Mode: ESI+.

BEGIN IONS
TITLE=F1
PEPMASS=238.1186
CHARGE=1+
70.0658 21 C4H8N+ loss of C7H8N2O3
98.0602 6 C5H8NO+ loss of C6H8N2O2
125.0712 11 C6H9N2O+ loss of C5H7NO2
167.1181 18 C9H15N2O+ loss of C2HNO2
174.0552 4 C10H8NO2+ loss of CH8N2O
195.1133 100 C10H15N2O2+ loss of HNCO
196.1168 10
238.1184 13 C11H16N3O3+ precursor
END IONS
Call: Composition C11H16N3O3+; not identified further. Elutes at 34 s.

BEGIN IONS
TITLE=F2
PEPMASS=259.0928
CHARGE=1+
58.0656 5 C3H8N+
70.0655 9 C4H8N+ loss of C6H7NO6
84.0810 30 C5H10N+ loss of C5H5NO6
86.0966 9 C5H12N+ loss of C5H3NO6
110.0967 7 C7H12N+ loss of C3H3NO6
112.1123 6 C7H14N+ loss of C3HNO6
116.0709 4 C5H10NO2+ loss of C5H5NO4
126.0917 16 C7H12NO+ loss of C3H3NO5
127.0505 100 C5H7N2O2+ loss of C5H8O4
128.0538 4
130.0866 8 C6H12NO2+ loss of C4H3NO4
172.0971 4 C8H14NO3+ loss of C2HNO3
215.1393 9
END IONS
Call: C10H15N2O6+; most likely C10H14N2O6 as [M+H]+. No structure assigned. Elutes at 26 s.

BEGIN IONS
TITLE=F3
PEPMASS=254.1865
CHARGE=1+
74.0240 11 C2H4NO2+ loss of C11H20N2
84.0809 8 C5H10N+ loss of C8H14N2O2
89.0598 7
95.0605 100 C5H7N2+ loss of C8H17NO2
112.0871 83 C5H10N3+ loss of C8H14O2
129.0705 11 C10H9+ loss of C3H15N3O2
133.0864 10
135.0808 12 C9H11O+ loss of C4H13N3O
146.0969 7 C10H12N+ loss of C3H12N2O2
162.0915 7 C10H12NO+ loss of C3H12N2O
172.0761 7
190.0865 16
192.1023 7
208.0973 13
213.9231 17
214.9171 8
218.0818 9
218.1655 11 C13H20N3+ loss of 2 H2O
232.9287 10
236.1757 56 C13H22N3O+ loss of H2O
239.1489 8
254.1863 87 C13H24N3O2+ precursor
END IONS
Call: C13H24N3O2+; most likely C13H23N3O2 as [M+H]+. No structure assigned. Elutes at 72 s.

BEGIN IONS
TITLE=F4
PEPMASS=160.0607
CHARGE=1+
55.0184 5 C3H3O+ loss of C3H7NO3
56.9427 6
70.0655 6 C4H8N+ loss of C2H2O4
72.0448 5 C3H6NO+ loss of C3H4O3
72.0811 6 C4H10N+ loss of C2O4
72.9374 15
86.0966 12
87.0442 9 C4H7O2+ loss of C2H3NO2
90.9478 9
100.0394 100 C4H6NO2+ loss of C2H4O2
100.0758 6
101.0428 4
113.9639 77
115.0392 24 C5H7O3+ loss of CH3NO
128.0345 47 C5H6NO3+ loss of CH4O
129.0379 4
131.9746 21
134.0604 7
141.9590 7
142.0866 7
142.1230 14
144.0448 5
END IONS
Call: C6H10NO4+; most likely C6H9NO4 as [M+H]+. No structure assigned. Elutes at 30 s.
Structure candidates for C6H9NO4 [M+H]+, most likely first: COC(=O)CCC(=O)C(N)=O (in silico): 17%; something else: 83%

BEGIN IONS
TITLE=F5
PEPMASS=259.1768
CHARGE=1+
70.0656 21 C4H8N+ loss of C7H15N3O3
84.0446 8 C4H6NO+ loss of C7H17N3O2
84.0809 34 C5H10N+ loss of C6H13N3O3
86.0966 21 C5H12N+ loss of C6H11N3O3
116.0709 18 C5H10NO2+ loss of C6H13N3O
130.0868 24 C6H12NO2+ loss of C5H11N3O
132.1026 11 C6H14NO2+ loss of C5H9N3O
136.0762 7 C8H10NO+ loss of C3H13N3O2
142.1229 23 C8H16NO+ loss of C3H7N3O2
154.9640 6
158.0926 25 C6H12N3O2+ loss of C5H11NO
167.0815 8 C8H11N2O2+ loss of C3H12N2O
175.1194 17 C6H15N4O2+ loss of C5H8O
195.0773 10
196.0978 9
197.1297 8 C10H17N2O2+ loss of CH6N2O
199.1453 12 C10H19N2O2+ loss of CH4N2O
200.1285 15 C10H18NO3+ loss of CH5N3
237.9080 8
242.1500 17 C11H20N3O3+ loss of NH3
243.1343 13
259.1769 100 C11H23N4O3+ precursor
END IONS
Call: C11H23N4O3+; most likely C11H22N4O3 as [M+H]+. No structure assigned. Class: Carboxylic acids and derivatives. Elutes at 54 s.
Structure candidates for C11H22N4O3 [M+H]+, most likely first: Arg-C5:0, CCCCC(=O)NC(CCCNC(=N)N)C(=O)O (in silico): 11%; CC(C)CC(=O)NC(CCCNC(=N)N)C(=O)O (in silico): 4%; something else: 85%

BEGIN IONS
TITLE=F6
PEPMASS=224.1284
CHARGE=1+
60.0813 100 C3H10N+ loss of C9H8O3
82.0654 4 C5H8N+ loss of C7H10O3
84.0810 7 C5H10N+ loss of C7H8O3
87.0442 9 C4H7O2+ loss of C8H11NO
119.0495 18 C8H7O+ loss of C4H11NO2
123.0443 45 C7H7O2+ loss of C5H11NO
138.0554 6 C7H8NO2+ loss of C5H10O
147.0444 30 C9H7O2+ loss of C3H11NO
162.0552 60 C9H8NO2+ loss of C3H10O
163.0584 6
165.0549 91 C9H9O3+ loss of C3H9N
166.0583 9
178.0866 5 C10H12NO2+ loss of C2H6O
224.1284 78 C12H18NO3+ precursor
END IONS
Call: Composition C12H18NO3+; not identified further. Elutes at 24 s.

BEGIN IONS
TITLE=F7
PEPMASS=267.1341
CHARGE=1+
72.0811 44 C4H10N+ loss of C9H9NO4
119.0495 6 C8H7O+ loss of C5H12N2O3
120.0811 12 C8H10N+ loss of C5H9NO4
136.0762 100 C8H10NO+ loss of C5H9NO3
137.0602 30 C8H9O2+ loss of C5H10N2O2
137.0795 8
179.0709 10 C10H11O3+ loss of C3H8N2O
250.1439 49
251.1483 7
267.1344 8 C13H19N2O4+ precursor
END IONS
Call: C13H19N2O4+; most likely C13H18N2O4 as [M+H]+. No structure assigned. Elutes at 58 s.

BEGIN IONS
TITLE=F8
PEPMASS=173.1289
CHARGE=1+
72.0811 20 C4H10N+ loss of C4H7NO2
86.0966 17 C5H12N+ loss of C3H5NO2
113.1075 6 C6H13N2+ loss of C2H4O2
114.0916 100 C6H12NO+ loss of C2H5NO
115.0949 6
131.1183 58 C6H15N2O+ loss of C2H2O
156.1385 9
173.1288 12 C8H17N2O2+ precursor
END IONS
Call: Composition C8H17N2O2+; not identified further. May be an in-source fragment. Elutes at 30 s.

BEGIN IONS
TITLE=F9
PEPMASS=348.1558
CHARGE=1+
70.0655 6 C4H8N+
84.0810 100 C5H10N+
85.0842 5
86.0967 6 C5H12N+
96.0809 16 C6H10N+
103.0083 5
232.0864 4 C15H10N3+ loss of C2H12O5
251.1688 4
284.1396 9 C16H18N3O2+ loss of CH2O2 + H2O
302.1499 35 C16H20N3O3+ loss of CH2O2
348.1559 28 C17H22N3O5+ precursor
END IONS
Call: Tentative composition C17H22N3O5+. This ion alone may not settle the call. Elutes at 100 s.

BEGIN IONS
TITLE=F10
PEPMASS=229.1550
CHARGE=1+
70.0655 9 C4H8N+ loss of C7H13NO3
85.0398 12 C3H5N2O+ loss of C8H16O2
86.0965 55 C5H12N+ loss of C6H9NO3
96.0807 5 C6H10N+ loss of C5H11NO3
113.0348 6 C4H5N2O2+ loss of C7H16O
113.1075 11 C6H13N2+ loss of C5H8O3
116.0708 83 C5H10NO2+ loss of C6H11NO
130.0868 5 C6H12NO2+ loss of C5H9NO
141.1026 100 C7H13N2O+ loss of C4H8O2
142.1059 9
168.0810 6
169.0974 12 C8H13N2O2+ loss of C3H8O
201.1235 5 C9H17N2O3+ loss of C2H4
211.1080 95
212.1115 9
229.1548 9 C11H21N2O3+ precursor
END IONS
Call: C11H21N2O3+; most likely C11H20N2O3 as [M+H]+. No structure assigned. Class: Carboxylic acids and derivatives. Elutes at 83 s.

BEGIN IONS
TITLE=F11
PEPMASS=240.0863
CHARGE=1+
70.0654 6 C4H8N+ loss of C7H6O5
73.0288 8
84.0809 7 C5H10N+ loss of C6H4O5
84.9598 13
87.0442 5 C4H7O2+ loss of C7H7NO3
89.0598 19
133.0861 9
135.0445 9 C8H7O2+ loss of C3H7NO3
139.0395 10 C7H7O3+ loss of C4H7NO2
152.0708 100 C8H10NO2+ loss of C3H4O3
153.0741 7
159.9693 5
177.0659 6
180.0664 10 C9H10NO3+ loss of C2H4O2
181.0500 15 C9H9O4+ loss of C2H5NO
194.0816 26 C10H12NO3+ loss of CH2O2
195.1232 11
198.0768 29 C9H12NO4+ loss of C2H2O
216.9505 12
223.0717 5
224.0912 26
240.0846 26 C11H14NO5+ precursor
END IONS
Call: Level 3: C11H13NO5 | [M+H]+ | N-Acetyl-3-hydroxy-L-tyrosine or isomer | CC(=O)NC(Cc1ccc(O)c(O)c1)C(=O)O. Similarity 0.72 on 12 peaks. Elutes at 47 s.

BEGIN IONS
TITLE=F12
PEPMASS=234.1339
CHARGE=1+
72.0447 10 C3H6NO+ loss of C7H14O4
81.0701 8 C6H9+ loss of C4H11NO5
90.0551 100 C3H8NO2+ loss of C7H12O3
98.0238 5 C4H4NO2+ loss of C6H16O3
99.0806 11 C6H11O+ loss of C4H9NO4
109.0650 17 C7H9O+ loss of C3H11NO4
116.0345 12 C4H6NO3+ loss of C6H14O2
138.0918 15 C8H12NO+ loss of C2H8O4
180.1025 5
198.1130 31 C10H16NO3+ loss of 2 H2O
216.1234 23 C10H18NO4+ loss of H2O
234.1339 31 C10H20NO5+ precursor
END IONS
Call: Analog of pantothenic acid (CC(C)(CO)C(O)C(=O)NCCC(=O)O); mass difference +14.0157, +CH2. 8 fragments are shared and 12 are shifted. Likely C10H19NO5, observed as [M+H]+. The scaffold is a hypothesis. Elutes at 80 s.

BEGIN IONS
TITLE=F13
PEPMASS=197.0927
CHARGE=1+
68.0499 9 C4H6N+ loss of C5H7NO3
73.0287 8 C3H5O2+ loss of C6H8N2O
84.9302 7
87.0442 11 C4H7O2+ loss of C5H6N2O
91.8899 9
91.8928 10
106.9920 10
109.0651 8 C7H9O+ loss of C2H4N2O2
125.0029 17
126.9557 12
132.9511 7
136.0761 100 C8H10NO+ loss of CH3NO2
137.0795 10
151.0863 9 C8H11N2O+ loss of CH2O2
154.0865 29 C8H12NO2+ loss of HNCO
158.0029 17
162.0548 14 C9H8NO2+ loss of H2O + NH3
174.9851 20
176.0141 8
178.0496 8
180.0658 13 C9H10NO3+ loss of NH3
197.0925 15 C9H13N2O3+ precursor
END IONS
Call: Composition C9H13N2O3+; not identified further. Elutes at 69 s.

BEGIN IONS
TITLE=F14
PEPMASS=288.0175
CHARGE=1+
90.9767 18
144.1022 23
162.0551 58 C9H8NO2+ loss of CH2O5S
163.0586 5
220.9348 7
242.0119 100 C9H8NO5S+ loss of CH2O2
243.0154 11
270.0069 8 C10H8NO6S+ loss of H2O
END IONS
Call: C10H10NO7S+; most likely C10H9NO7S as [M+H]+. No structure assigned. Elutes at 86 s.
Structure candidates for C10H9NO7S [M+H]+, most likely first: O=C(O)CC1C(=O)Nc2ccc(OS(=O)(=O)O)cc21 (in silico): 11%; something else: 89%

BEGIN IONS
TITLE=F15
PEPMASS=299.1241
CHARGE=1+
70.0656 10 C4H8N+
84.0811 8 C5H10N+
87.0444 12 C4H7O2+
89.0597 17 C4H9O2+
133.0866 13 C6H13O3+ loss of C7H6N2O3
148.1125 7 C10H14N+ loss of C3H5NO6
178.0865 18 C10H12NO2+ loss of C3H7NO4
194.0816 46 C10H12NO3+ loss of C3H7NO3
195.1139 13 C10H15N2O2+ loss of C3H4O4
196.0980 8 C10H14NO3+ loss of C3H5NO3
203.0823 9 C11H11N2O2+ loss of C2H8O4
221.0923 37 C11H13N2O3+ loss of C2H6O3
222.0763 100 C11H12NO4+ loss of C2H7NO2
223.0803 12
236.0919 20 C12H14NO4+ loss of CH5NO2
239.1029 32 C11H15N2O4+ loss of C2H4O2
246.0763 39 C13H12NO4+ loss of 2 H2O + NH3
247.0798 8
254.1505 13
264.0869 71 C13H14NO5+ loss of H2O + NH3
265.0910 10
283.1752 8
END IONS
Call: Tentative composition C13H19N2O6+. Elutes at 58 s.
Structure candidates for C13H15NO6 [M+NH4]+, most likely first: O=C(O)CCc1cc(O)c2n(c1=O)C(C(=O)O)CCC2: 16%; something else: 84%

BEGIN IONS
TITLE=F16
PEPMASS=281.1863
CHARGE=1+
72.0811 28 C4H10N+
86.0965 100 C5H12N+ loss of C10H13NO3
103.1231 13 C5H15N2+ loss of C10H10O3
137.0600 35 C8H9O2+ loss of C7H16N2O
162.0549 11
179.0706 7 C10H11O3+ loss of C5H14N2
182.0817 5 C9H12NO3+ loss of C6H13N
264.0504 5
264.1596 19 C15H22NO3+ loss of NH3
281.1861 97 C15H25N2O3+ precursor
END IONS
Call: C15H25N2O3+; most likely C15H24N2O3 as [M+H]+. No structure assigned. Elutes at 82 s.
Structure candidates for C15H24N2O3 [M+H]+, most likely first: COc1cc(CCC(=O)NCCCCCN)ccc1O (in silico): 21%; something else: 79%

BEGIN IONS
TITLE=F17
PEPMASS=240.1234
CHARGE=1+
84.9599 8
89.0599 15 C4H9O2+ loss of C8H9NO2
107.0493 7 C7H7O+ loss of C5H11NO3
119.0495 14 C8H7O+ loss of C4H11NO3
123.0443 85 C7H7O2+ loss of C5H11NO2
131.0496 7 C9H7O+ loss of C3H11NO3
131.0860 9 C10H11+ loss of C2H7NO4
133.0863 6 C6H13O3+ loss of C6H5NO
134.0605 11 C8H8NO+ loss of C4H10O3
147.0444 13 C9H7O2+ loss of C3H11NO2
159.0805 27 C11H11O+ loss of CH7NO3
163.0755 14 C10H11O2+ loss of C2H7NO2
165.0549 41 C9H9O3+ loss of C3H9NO
176.1073 14 C11H14NO+ loss of CH2O2 + H2O
177.0915 18 C11H13O2+ loss of CH5NO2
194.0813 8 C10H12NO3+ loss of C2H6O
194.1182 68 C11H16NO2+ loss of CH2O2
195.1218 11
205.0864 31 C12H13O3+ loss of H2O + NH3
223.0967 100 C12H15O4+ loss of NH3
224.1003 10
240.1231 18 C12H18NO4+ precursor
END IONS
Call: Composition C12H18NO4+; not identified further. Elutes at 54 s.

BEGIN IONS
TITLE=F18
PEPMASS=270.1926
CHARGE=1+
70.0655 6 C4H8N+
84.0809 19 C5H10N+ loss of C7H14N4O2
84.9598 7
91.8910 3
96.0806 3 C6H10N+ loss of C6H14N4O2
98.0601 7 C5H8NO+ loss of C7H16N4O
98.0964 4 C6H12N+ loss of C6H12N4O2
127.0391 9
141.1027 4 C7H13N2O+ loss of C5H11N3O
148.1124 49 C10H14N+ loss of C2H10N4O2
166.1229 4 C10H16NO+ loss of C2H8N4O
174.9005 5
183.1496 23 C10H19N2O+ loss of C2H5N3O
192.1021 7
192.9110 5
210.1600 4 C11H20N3O+ loss of CH4N2O
211.1445 78 C11H19N2O2+ loss of CH5N3
212.1483 10
230.0423 6
248.9005 6
253.1666 13 C12H21N4O2+ loss of NH3
270.1927 100 C12H24N5O2+ precursor
END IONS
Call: C12H24N5O2+; most likely C12H23N5O2 as [M+H]+. No structure assigned. Elutes at 49 s.
Structure candidates for C12H23N5O2 [M+H]+, most likely first: cyclo(L-Leu-Arg), CC(C)CC1NC(=O)C(CCCNC(=N)N)NC1=O: 46%; CCC(C)C1NC(=O)C(CCCNC(=N)N)NC1=O (in silico): 5%; something else: 49%

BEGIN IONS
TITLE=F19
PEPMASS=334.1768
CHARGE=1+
72.0811 17 C4H10N+
82.0653 13 C5H8N+
86.0965 82 C5H12N+
88.9456 7
128.0709 17 C6H10NO2+
129.1031 9 C6H13N2O+
129.1381 7 C7H17N2+
130.0654 14 C9H8N+
153.1058 7
158.0602 16 C10H8NO+ loss of C7H16N2O3
159.0918 13 C10H11N2+ loss of C7H13NO4
175.0871 83 C10H11N2O+ loss of C7H13NO3
176.0900 11
187.1084 15 C8H15N2O3+ loss of C9H9NO
188.1114 14
203.0825 19 C11H11N2O2+ loss of C6H13NO2
204.0662 10 C11H10NO3+ loss of C6H14N2O
221.0923 100 C11H13N2O3+ loss of C6H11NO
222.0956 12
289.1180 15 C15H17N2O4+ loss of C2H7N
301.9854 9
334.1760 8 C17H24N3O4+ precursor
END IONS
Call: C17H24N3O4+; most likely C17H23N3O4 as [M+H]+. No structure assigned. Elutes at 60 s.
Structure candidates for C17H23N3O4 [M+H]+, most likely first: CC(C)CC(N)C(=O)NC(CC1C(=O)Nc2ccccc21)C(=O)O (in silico): 11%; something else: 89%

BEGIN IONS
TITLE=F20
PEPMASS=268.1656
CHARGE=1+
95.0605 100 C5H7N2+ loss of C8H15NO3
112.0871 53 C5H10N3+ loss of C8H12O3
250.1553 21 C13H20N3O2+ loss of H2O
268.1656 87 C13H22N3O3+ precursor
END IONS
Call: C13H22N3O3+; most likely C13H21N3O3 as [M+H]+. No structure assigned. Elutes at 82 s.
Structure candidates for C13H21N3O3 [M+H]+, most likely first: O=C(O)CCCCCCC(=O)NCCc1cnc[nH]1 (in silico): 18%; something else: 82%

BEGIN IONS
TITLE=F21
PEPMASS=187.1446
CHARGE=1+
72.0811 28 C4H10N+ loss of C5H9NO2
113.1075 8 C6H13N2+ loss of C3H6O2
114.0916 100 C6H12NO+ loss of C3H7NO
115.0949 6
128.1073 48 C7H14NO+ loss of C2H5NO
131.1183 81 C6H15N2O+ loss of C3H4O
132.1215 6
145.1339 22 C7H17N2O+ loss of C2H2O
187.1445 21 C9H19N2O2+ precursor
END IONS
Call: Composition C9H19N2O2+; not identified further. May be an in-source fragment. Elutes at 44 s.

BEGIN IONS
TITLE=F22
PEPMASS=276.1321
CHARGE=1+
72.0811 1 C4H10N+
82.0654 1 C5H8N+ loss of C7H11N2NaO3
84.0810 1 C5H10N+ loss of C7H9N2NaO3
86.0966 1 C5H12N+ loss of C7H7N2NaO3
88.0758 1 C4H10NO+ loss of C8H9N2NaO2
100.0758 14 C5H10NO+ loss of C7H9N2NaO2
118.0865 18 C5H12NO2+ loss of C7H7N2NaO
129.1025 1 C6H13N2O+ loss of C6H6NNaO2
232.0948 4 C11H15NNaO3+ loss of CH4N2
248.0406 1
259.1056 1 C12H16N2NaO3+ loss of NH3
259.1651 2
276.1321 100 C12H19N3NaO3+ precursor
END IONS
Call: C12H19N3NaO3+; most likely C12H19N3O3 as [M+Na]+. No structure assigned. This ion alone may not settle the call. Elutes at 50 s.

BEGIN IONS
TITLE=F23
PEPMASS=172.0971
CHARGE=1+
72.0447 6 C3H6NO+ loss of C5H8O2
84.9599 22
89.0711 5
89.9399 16
98.0966 12 C6H12N+ loss of C2H2O3
100.1123 5 C6H14N+ loss of C2O3
107.9507 9
114.0915 5 C6H12NO+ loss of C2H2O2
122.0196 5
126.0917 100 C7H12NO+ loss of CH2O2
127.0949 7
130.9668 48
131.1183 4
131.9512 4
148.9774 39
149.9407 7
149.9615 8
150.0147 10
154.0866 16 C8H12NO2+ loss of H2O
156.1023 5
172.0969 12 C8H14NO3+ precursor
END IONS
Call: C8H14NO3+; most likely C8H13NO3 as [M+H]+. No structure assigned. Elutes at 101 s.

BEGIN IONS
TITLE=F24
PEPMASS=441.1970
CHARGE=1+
57.0341 5 C3H5O+
59.0496 11 C3H7O+
70.0655 12
81.0338 11 C5H5O+
83.0494 5 C5H7O+
84.0812 8
85.0286 38 C4H5O2+
87.0442 16 C4H7O2+
97.0285 27 C5H5O2+
99.0444 5 C5H7O2+
101.0599 32 C5H9O2+
103.0394 5 C4H7O3+
113.0599 30 C6H9O2+
127.0396 9 C6H7O3+
136.0765 5
143.0707 100 C7H11O3+
144.0742 6
155.0708 6 C8H11O3+
161.0811 12 C7H13O4+
167.0710 6 C9H11O3+
185.0814 23 C9H13O4+
203.0924 5 C9H15O5+
END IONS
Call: Ion C18H33O12+; neutral C18H32O12, RDBE 3; structure open. Elutes at 30 s.

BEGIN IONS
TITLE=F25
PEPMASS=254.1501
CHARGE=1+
148.1124 10 C10H14N+ loss of C2H6N2O3
167.1181 6 C9H15N2O+ loss of C3H5NO2
175.1233 10 C11H15N2+ loss of CH5NO3
194.1294 11 C10H16N3O+ loss of C2H4O2
195.1133 100 C10H15N2O2+ loss of C2H5NO
196.1168 11
212.1397 11 C10H18N3O2+ loss of C2H2O
254.1501 41 C12H20N3O3+ precursor
END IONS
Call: Composition C12H20N3O3+; not identified further. Class: Carboxylic acids and derivatives. Elutes at 49 s.

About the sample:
Source: Homo sapiens
Acquired on: Q Exactive
Study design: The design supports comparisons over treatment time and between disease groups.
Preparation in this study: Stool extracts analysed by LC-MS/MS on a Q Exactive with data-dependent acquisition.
Time: week 2
Clinical group: Crohn's disease
Material: feces
Data set: Untargeted Metabolomics Samples UCSD
